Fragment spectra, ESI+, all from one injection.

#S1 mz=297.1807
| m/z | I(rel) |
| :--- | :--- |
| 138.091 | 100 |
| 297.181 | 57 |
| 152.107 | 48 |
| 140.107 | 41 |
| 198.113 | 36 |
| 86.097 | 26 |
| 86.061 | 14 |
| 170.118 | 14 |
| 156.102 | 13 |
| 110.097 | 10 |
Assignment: Composition C15H25N2O4+; not identified further. (p = 0.99). It comes off at 5.1 min.

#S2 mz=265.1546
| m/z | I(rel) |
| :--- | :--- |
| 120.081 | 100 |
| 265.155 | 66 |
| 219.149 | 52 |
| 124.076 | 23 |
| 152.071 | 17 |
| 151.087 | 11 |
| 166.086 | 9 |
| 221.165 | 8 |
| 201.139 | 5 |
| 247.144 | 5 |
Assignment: Assigned ions: 219.149 C13H19N2O+, 124.076 C7H10NO+, 120.081 C8H10N+. Likely formula C14H20N2O3 ([M+H]+, ion C14H21N2O3+). Likely class: Carboxylic acids and derivatives. (p = 0.98). It comes off at 5.1 min.

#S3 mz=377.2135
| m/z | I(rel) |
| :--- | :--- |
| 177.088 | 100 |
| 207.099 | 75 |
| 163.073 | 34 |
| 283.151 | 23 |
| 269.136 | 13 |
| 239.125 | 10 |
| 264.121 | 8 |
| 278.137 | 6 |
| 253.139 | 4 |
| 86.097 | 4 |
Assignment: Fragments: 283.151 C11H19N6O3+, 207.099 C8H11N6O+, 177.088 C7H9N6+, 163.073 C6H7N6+. [M+H]+ of C14H28N6O6; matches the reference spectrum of COCN(CO)c1nc(N(COC)COC)nc(N(COC)COC)n1. It comes off at 5.2 min.

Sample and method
Mass spectrometer: Q Exactive
Preparation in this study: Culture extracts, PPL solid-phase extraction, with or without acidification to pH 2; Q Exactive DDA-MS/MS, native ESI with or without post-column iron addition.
Run type: medium control
Medium: iron-supplemented medium
Extract: PPL SPE, not acidified
Data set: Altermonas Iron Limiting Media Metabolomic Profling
